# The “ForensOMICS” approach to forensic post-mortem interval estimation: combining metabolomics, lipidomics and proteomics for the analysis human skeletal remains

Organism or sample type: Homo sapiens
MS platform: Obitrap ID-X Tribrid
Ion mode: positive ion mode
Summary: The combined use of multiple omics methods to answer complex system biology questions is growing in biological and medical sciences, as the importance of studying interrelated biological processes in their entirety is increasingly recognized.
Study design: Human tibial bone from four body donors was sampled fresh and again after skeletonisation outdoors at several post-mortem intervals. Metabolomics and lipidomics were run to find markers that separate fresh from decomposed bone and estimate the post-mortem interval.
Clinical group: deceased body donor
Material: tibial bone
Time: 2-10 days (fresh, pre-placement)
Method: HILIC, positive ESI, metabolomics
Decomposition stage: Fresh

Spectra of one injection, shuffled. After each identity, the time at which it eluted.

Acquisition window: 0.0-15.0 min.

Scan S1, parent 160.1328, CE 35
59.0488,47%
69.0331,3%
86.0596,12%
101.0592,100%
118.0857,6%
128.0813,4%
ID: The ion is C8H18NO2+. Eluted at 4.2 min.

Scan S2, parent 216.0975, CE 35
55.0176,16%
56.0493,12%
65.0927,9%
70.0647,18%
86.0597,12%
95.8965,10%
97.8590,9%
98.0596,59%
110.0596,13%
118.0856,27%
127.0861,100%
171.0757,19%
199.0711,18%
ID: C8H14N3O4+; most likely C8H13N3O4 as [M+H]+. No structure assigned. Eluted at 4.7 min.

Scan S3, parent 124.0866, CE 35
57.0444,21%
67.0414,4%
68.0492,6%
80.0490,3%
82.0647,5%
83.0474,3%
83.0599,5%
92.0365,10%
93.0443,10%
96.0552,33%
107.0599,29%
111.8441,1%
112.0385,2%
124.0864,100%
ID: The ion is C6H10N3+. Eluted at 4.3 min.

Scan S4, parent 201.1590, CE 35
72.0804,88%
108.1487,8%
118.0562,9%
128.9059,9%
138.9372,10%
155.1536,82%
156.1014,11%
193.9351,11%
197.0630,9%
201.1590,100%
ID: The ion is C10H21N2O2+. Eluted at 4.6 min.

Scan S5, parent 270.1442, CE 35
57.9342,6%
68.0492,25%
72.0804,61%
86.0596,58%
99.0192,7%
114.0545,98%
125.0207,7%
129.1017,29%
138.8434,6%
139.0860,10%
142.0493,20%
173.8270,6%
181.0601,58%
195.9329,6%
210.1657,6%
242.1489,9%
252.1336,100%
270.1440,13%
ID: C12H20N3O4+; most likely C12H19N3O4 as [M+H]+. No structure assigned. Class: Carboxylic acids and derivatives. Eluted at 4.2 min.

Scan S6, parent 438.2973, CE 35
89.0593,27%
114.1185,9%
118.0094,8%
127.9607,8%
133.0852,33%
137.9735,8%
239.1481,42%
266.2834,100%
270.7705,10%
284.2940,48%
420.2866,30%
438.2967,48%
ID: Tentative: LPE O-16:1 (C21H44NO6P, [M+H]+). Eluted at 4.5 min.

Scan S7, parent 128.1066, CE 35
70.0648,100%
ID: C7H14NO+; most likely C7H13NO as [M+H]+. No structure assigned. Eluted at 4.3 min.

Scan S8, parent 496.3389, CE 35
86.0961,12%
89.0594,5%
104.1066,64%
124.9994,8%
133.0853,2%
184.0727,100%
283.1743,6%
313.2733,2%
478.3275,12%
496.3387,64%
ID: lysophosphatidylcholine; LPC 16:0; C24H50NO7P; [M+H]+. Eluted at 4.3 min.

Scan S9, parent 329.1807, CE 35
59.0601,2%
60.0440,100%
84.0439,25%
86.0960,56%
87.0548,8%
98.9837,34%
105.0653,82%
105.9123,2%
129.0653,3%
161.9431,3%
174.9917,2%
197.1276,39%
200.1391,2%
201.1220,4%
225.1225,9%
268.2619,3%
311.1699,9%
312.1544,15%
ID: C14H25N4O5+; most likely C14H24N4O5 as [M+H]+. No structure assigned. Eluted at 4.9 min.
Ranked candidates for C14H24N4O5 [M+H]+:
  CC(C)CC(NC(=O)C1CCC(=O)N1)C(=O)NC(CO)C(N)=O (in silico) 15%
  not listed 85%

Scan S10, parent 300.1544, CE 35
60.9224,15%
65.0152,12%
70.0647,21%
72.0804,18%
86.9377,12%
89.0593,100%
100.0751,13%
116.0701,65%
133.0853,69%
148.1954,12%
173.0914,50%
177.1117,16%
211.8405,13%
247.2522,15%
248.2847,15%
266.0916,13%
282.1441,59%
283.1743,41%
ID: C13H22N3O5+; most likely C13H21N3O5 as [M+H]+. No structure assigned. Class: Carboxylic acids and derivatives. Eluted at 4.3 min.
Ranked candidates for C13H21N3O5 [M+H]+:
  CC(C)C(NC=O)C(=O)NCC(=O)N1CCCC1C(=O)O (in silico) 17%
  not listed 83%

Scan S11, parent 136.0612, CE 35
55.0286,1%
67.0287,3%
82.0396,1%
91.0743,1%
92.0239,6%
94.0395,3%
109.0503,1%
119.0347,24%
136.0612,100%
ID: Neutral formula C5H5N5 ([M+H]+); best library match Adenine, SMILES n1c[nH]c2ncnc(N)c12. Eluted at 4.8 min.

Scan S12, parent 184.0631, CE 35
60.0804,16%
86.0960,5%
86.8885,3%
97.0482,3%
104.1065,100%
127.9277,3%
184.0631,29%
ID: The ion is C5H14NO4S+. Class: Organic sulfuric acids and derivatives. Eluted at 4.9 min.

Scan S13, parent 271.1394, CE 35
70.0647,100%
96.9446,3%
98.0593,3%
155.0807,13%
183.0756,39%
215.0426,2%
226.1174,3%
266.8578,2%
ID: C11H19N4O4+; most likely C11H18N4O4 as [M+H]+. No structure assigned. Class: Carboxylic acids and derivatives. Eluted at 4.8 min.
Ranked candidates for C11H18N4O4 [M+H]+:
  CC(NC(=O)C1CCCN1C(=O)CNC=O)C(N)=O (in silico) 11%
  CC(NC(=O)CNC(=O)C1CCCN1C=O)C(N)=O (in silico) 8%
  not listed 81%

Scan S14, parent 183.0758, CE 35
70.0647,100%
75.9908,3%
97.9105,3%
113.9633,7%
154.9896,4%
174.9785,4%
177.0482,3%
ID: The ion is C8H11N2O3+. Eluted at 4.5 min.

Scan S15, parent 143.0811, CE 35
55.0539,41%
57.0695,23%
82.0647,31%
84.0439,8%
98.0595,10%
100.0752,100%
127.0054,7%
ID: The ion is C6H11N2O2+. Eluted at 4.5 min.

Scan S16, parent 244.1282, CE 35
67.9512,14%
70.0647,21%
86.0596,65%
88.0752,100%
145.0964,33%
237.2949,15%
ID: The ion is C10H18N3O4+. Eluted at 4.6 min.
Ranked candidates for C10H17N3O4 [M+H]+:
  CC(=O)NCC(=O)NCC(=O)N1CCOCC1 (in silico) 14%
  not listed 86%

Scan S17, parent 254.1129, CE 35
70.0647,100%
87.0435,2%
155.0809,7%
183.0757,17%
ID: The ion is C11H16N3O4+. Class: Carboxylic acids and derivatives. Eluted at 4.8 min.

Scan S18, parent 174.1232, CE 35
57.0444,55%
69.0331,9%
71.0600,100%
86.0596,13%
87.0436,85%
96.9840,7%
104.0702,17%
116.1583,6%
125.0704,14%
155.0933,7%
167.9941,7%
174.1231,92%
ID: C7H16N3O2+; most likely C7H15N3O2 as [M+H]+. No structure assigned. Class: Carboxylic acids and derivatives. Eluted at 5.0 min.
Ranked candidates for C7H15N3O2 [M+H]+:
  CN=C(NC)NCCCC(=O)O (in silico) 21%
  not listed 79%

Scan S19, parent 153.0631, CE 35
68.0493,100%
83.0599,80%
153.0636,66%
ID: The ion is C5H10N2NaO2+. This ion alone may not settle the call. Eluted at 4.1 min.

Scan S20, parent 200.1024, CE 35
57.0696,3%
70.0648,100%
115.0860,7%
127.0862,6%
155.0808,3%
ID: C8H14N3O3+; most likely C8H13N3O3 as [M+H]+. No structure assigned. Class: Carboxylic acids and derivatives. Eluted at 4.4 min.
Ranked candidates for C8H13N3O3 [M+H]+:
  1-(2-formamidoacetyl)pyrrolidine-2-carboxamide, NC(=O)C1CCCN1C(=O)CNC=O 42%
  not listed 58%

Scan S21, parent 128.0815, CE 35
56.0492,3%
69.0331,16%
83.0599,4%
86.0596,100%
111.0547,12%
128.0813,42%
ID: The ion is C5H10N3O+. Eluted at 4.9 min.
Ranked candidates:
  4-guanidinobutanoic acid, NC(N)=NCCCC(=O)O as [M+H-H2O]+ 7%
  NC1=NCCCC(=O)N1 as [M+H]+ (in silico) 4%
  not listed 89%

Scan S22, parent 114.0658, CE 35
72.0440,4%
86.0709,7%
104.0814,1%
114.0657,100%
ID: The ion is C4H8N3O+. May be an in-source fragment. Eluted at 5.2 min.

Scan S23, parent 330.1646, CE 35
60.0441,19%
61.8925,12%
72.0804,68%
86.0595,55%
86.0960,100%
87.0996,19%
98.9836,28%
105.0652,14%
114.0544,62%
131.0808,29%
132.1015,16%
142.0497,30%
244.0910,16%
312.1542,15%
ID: C14H24N3O6+; most likely C14H23N3O6 as [M+H]+. No structure assigned. Eluted at 5.0 min.

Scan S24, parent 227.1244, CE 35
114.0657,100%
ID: The ion is C8H15N6O2+. Eluted at 5.2 min.

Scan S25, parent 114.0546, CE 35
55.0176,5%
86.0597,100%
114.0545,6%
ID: The ion is C5H8NO2+. Eluted at 4.1 min.
Ranked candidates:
  5-aminolevulinic acid, NCC(=O)CCC(=O)O as [M+H-H2O]+ 22%
  N=C1CCCC(=O)O1 as [M+H]+ (in silico) 8%
  Glutarimide, O=C1CCCC(=O)N1 as [M+H]+ 7%
  not listed 63%

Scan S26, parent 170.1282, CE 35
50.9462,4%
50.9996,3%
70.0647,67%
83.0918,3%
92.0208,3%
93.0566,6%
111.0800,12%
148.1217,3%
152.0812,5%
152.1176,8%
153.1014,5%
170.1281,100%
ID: The ion is C8H16N3O+. Eluted at 4.7 min.

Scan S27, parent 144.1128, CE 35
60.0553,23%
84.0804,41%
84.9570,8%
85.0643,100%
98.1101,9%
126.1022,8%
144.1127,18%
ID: C6H14N3O+; most likely C6H13N3O as [M+H]+. No structure assigned. Eluted at 4.6 min.
Ranked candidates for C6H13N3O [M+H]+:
  2-(4-oxopentyl)guanidine, CC(=O)CCCN=C(N)N 28%
  not listed 72%
